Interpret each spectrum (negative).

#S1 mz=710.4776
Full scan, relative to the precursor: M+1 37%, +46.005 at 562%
275.2021	100 (C18H27O2-)
710.4766	61 (precursor)
277.2172	57 (C18H29O2-)
255.2324	35 (C16H31O2-)
253.2166	19 (C16H29O2-)
249.1862	9 (C16H25O2-)
452.2783	7 (C21H43NO7P-)
140.0107	5
175.9595	4
251.1491	4
78.9439	4
474.8525	4
158.0854	4
281.2484	4
79.9727	3
79.1111	3
ID: phosphatidylethanolamine; PE 34:4; C39H70NO8P; [M-H]-. Sum composition; the individual chains are not resolved. Retention time: 11.6 min. Collision energy 21.5.

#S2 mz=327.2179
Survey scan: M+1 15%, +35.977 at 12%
327.2177	100 (precursor)
171.1017	21 (C9H15O3-)
309.2071	7 (C18H29O4-)
155.1065	5
209.1178	4 (C12H17O3-)
201.1124	4 (C10H17O4-)
137.0957	4
283.1912	2 (C16H27O4-)
291.1963	2 (C18H27O3-)
213.1128	1 (C11H17O4-)
227.1287	1 (C12H19O4-)
310.1102	1
265.1807	1 (C16H25O3-)
75.0071	1
59.0122	1
112.9845	1
283.1579	1
309.1727	1
229.1436	1
211.1340	1
185.1179	1
197.1178	1
ID: The ion is C18H31O5-. Retention time: 1.0 min. Collision energy 21.5.

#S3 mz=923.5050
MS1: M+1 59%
923.5046	100 (precursor)
433.2359	98 (C21H38O7P-)
152.9947	86
569.2288	15 (C24H43O11P2-)
489.2618	10 (C24H42O8P-)
171.0056	7 (C3H8O6P-)
912.3619	5
78.9577	4
351.0189	4 (C15H13O6P2-)
117.0089	4
211.1647	4
433.1837	3
ID: [M-H]- of C45H82O15P2: DLCL 36:4, CCCCCC=CC=CCCCCCCCCC(=O)OCC(O)COP(=O)(O)OCC(O)COP(=O)(O)OCC(O)COC(=O)CCCCCCCCC=CC=CCCCCC, or an isomer much like it. Likely class: Glycerophospholipids. Retention time: 8.5 min. Collision energy 21.5.
Structure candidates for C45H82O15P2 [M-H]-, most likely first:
DLCL 36:4, CCCCCC=CC=CCCCCCCCCC(=O)OCC(O)COP(=O)(O)OCC(O)COP(=O)(O)OCC(O)COC(=O)CCCCCCCCC=CC=CCCCCC, p=0.33
something else, p=0.67

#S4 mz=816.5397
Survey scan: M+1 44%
756.5195	100 (C41H75NO9P-)
293.2121	60 (C18H29O3-)
255.2323	21 (C16H31O2-)
770.5329	15 (C42H77NO9P-)
307.2286	11 (C19H31O3-)
480.3107	7 (C23H47NO7P-)
84.0599	6
65.9340	4
104.8487	3
643.9066	3
474.0125	3
613.0204	3
229.1209	3
224.9412	3
73.9945	3
ID: The ion is C43H79NO11P-. Retention time: 9.5 min. Collision energy 21.5.

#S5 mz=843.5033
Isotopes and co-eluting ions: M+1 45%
843.5037	100 (precursor)
241.0126	6 (C6H10O8P-)
401.2130	5 (C27H29O3-)
265.2159	4
563.2674	3
158.9739	3
279.2325	3 (C18H31O2-)
538.6490	3
182.0340	2
427.1383	2 (C16H28O11P-)
ID: PI 17:2_18:2, C44H77O13P, [M-H]-; phosphatidylinositol by its class-specific fragments. Chain lengths come from the fragments; sn-positions and double-bond positions are open. Retention time: 10.7 min. Collision energy 21.5.

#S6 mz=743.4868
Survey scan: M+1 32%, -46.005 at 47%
279.2331	100 (C18H31O2-)
280.2364	49
255.2327	30 (C16H31O2-)
256.2356	8
71.0418	7
71.0450	6
71.0375	5
481.3113	5
474.8528	4
546.7613	3
442.0009	3
164.8454	3
58.9662	3
ID: The ion is C40H72O10P-. Retention time: 14.2 min. Collision energy 21.5.

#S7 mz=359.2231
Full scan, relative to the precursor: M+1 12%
179.1068	100 (C11H15O2-)
141.0911	14 (C8H13O2-)
113.0954	12
157.0859	8
99.0800	6
115.0752	4
112.9842	3
91.0203	3
199.8495	2
198.9840	2
129.0909	2
163.0314	2
101.0225	2
339.1299	2
95.0208	2
ID: The ion is C22H31O4-. Retention time: 1.2 min. Collision energy 21.5.

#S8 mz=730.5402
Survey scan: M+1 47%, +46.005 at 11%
295.2643	100 (C19H35O2-)
730.5406	67 (precursor)
281.2492	40 (C18H33O2-)
255.2332	28 (C16H31O2-)
269.2486	18 (C17H33O2-)
452.2785	7 (C21H43NO7P-)
466.2969	3
684.6150	3
140.0102	2
317.1155	2
458.2354	2
613.0189	2
440.2447	2
86.9639	2
104.9313	2
295.2373	1
ID: C40H77NO8P-; most likely C40H78NO8P as [M-H]-. No structure assigned. Retention time: 16.9 min. Collision energy 21.5.

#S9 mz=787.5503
787.5499	100 (precursor)
281.2490	52 (C18H33O2-)
295.2646	18 (C19H35O2-)
70.8922	14
152.9951	4 (C3H6O5P-)
600.1232	3
431.2626	3
210.0237	3
73.9391	2
ID: phosphatidylglycerol (or its isomer BMP); PG 18:1_19:1; C43H81O10P; [M-H]-. Double-bond positions are not determined. Retention time: 15.6 min. Collision energy 21.5.

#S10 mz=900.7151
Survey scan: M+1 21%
854.7089	100 (C50H96NO9-)
89.0228	38
179.0553	25 (C6H11O6-)
692.6541	25
119.0338	24
101.0229	22
450.4310	17 (C29H56NO2-)
71.0123	15
113.0229	11
395.3890	7 (C26H51O2-)
161.0446	7 (C6H9O5-)
94.9700	7
410.2867	6
322.8721	6
545.0217	6
665.9343	6
354.7339	6
530.7866	5
349.7079	5
111.9742	5
ID: The ion is C51H98NO11-. Retention time: 23.4 min. Collision energy 21.5.

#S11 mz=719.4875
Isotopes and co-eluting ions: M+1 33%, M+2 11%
719.4875	100 (precursor)
253.2171	57 (C16H29O2-)
255.2328	22 (C16H31O2-)
152.9942	7
391.2253	6 (C19H36O6P-)
79.9453	5
465.2596	3
483.2700	3
219.1966	3 (C12H27O3-)
253.2436	3
463.2484	1
225.1022	1
ID: C38H72O10P-; most likely C38H73O10P as [M-H]-. No structure assigned. Likely class: Glycerophospholipids. Retention time: 12.7 min. Collision energy 21.5.

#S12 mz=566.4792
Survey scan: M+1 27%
324.2544	100 (C19H34NO3-)
566.4770	5 (precursor)
324.2943	3
241.2167	2
324.2256	2
272.2201	2
92.9752	2
74.0231	2
53.0376	2
191.2144	2
ID: C34H64NO5-; most likely C34H65NO5 as [M-H]-. No structure assigned. Likely class: Carboxylic acids and derivatives. Retention time: 14.9 min. Collision energy 21.5.
Structure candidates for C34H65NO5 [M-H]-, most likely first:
CC(C)CCCCCCCCCCCC(=O)OC(CCCCCCCCCCCC(C)C)CC(=O)NCC(=O)O, p=0.46
NAGly 15:0/17:0, CCCCCCCCCCCCCCC(=O)OC(CCCCCCCC)CCCCCCCC(=O)NCC(=O)O, p=0.08
something else, p=0.46

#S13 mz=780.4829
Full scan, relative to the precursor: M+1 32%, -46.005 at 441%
693.4498	100 (C39H66O8P-)
413.2091	45 (C21H34O6P-)
415.2247	36 (C21H36O6P-)
780.4772	22 (precursor)
279.2325	17 (C18H31O2-)
277.2175	16 (C18H29O2-)
152.9949	14 (C3H6O5P-)
431.2222	12 (C24H34NO4P-•)
78.9576	9
77.0517	5
718.4961	5
651.8169	4
325.8591	4
55.9299	4
59.0917	4
ID: The ion is C42H71NO10P-. Retention time: 10.4 min. Collision energy 21.5.

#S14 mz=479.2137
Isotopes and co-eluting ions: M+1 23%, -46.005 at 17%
433.2076	100 (C20H33O10-)
271.1914	39 (C15H27O4-)
149.0444	27
89.0229	21
301.1657	17 (C15H25O6-)
101.0228	13
271.1554	10 (C14H23O5-)
131.0336	9
59.0124	8
71.0124	7
158.9745	6
213.1494	6 (C12H21O3-)
113.0230	5
191.0551	4
211.1334	4
112.9843	4
221.0817	3
161.0443	3
119.0336	3
115.9195	3
293.0880	2
271.2209	2
ID: The ion is C21H35O12-. Retention time: 1.1 min. Collision energy 21.5.

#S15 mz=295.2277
295.2281	100 (precursor)
277.2174	12 (C18H29O2-)
171.1017	8 (C9H15O3-)
238.1102	3
98.9548	3
251.2018	3 (C16H27O2-)
251.1640	2
230.9873	2
169.8292	2
ID: The ion is C18H31O3-. Retention time: 1.8 min. Collision energy 21.5.

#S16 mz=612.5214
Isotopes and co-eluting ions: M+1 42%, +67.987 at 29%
566.5148	100 (C35H68NO4-)
62.9474	6
132.8986	4
402.1846	4
390.1600	4
398.0474	4
301.2516	4
ID: The ion is C36H70NO6-. Retention time: 15.3 min. Collision energy 21.5.

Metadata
Source: Solanum lycopersicum
Instrument: Thermo Q Exactive Plus Orbitrap
Run details: method: C30 reversed phase, negative mode; material: roots; extract: isopropanol/chloroform/methanol lipid extraction; strain: Moneymaker; treatment: control (no waterlogging); chromatography: Reversed phase; Thermo Accucore C30 (150 x 2.1mm,2.6um)
Project: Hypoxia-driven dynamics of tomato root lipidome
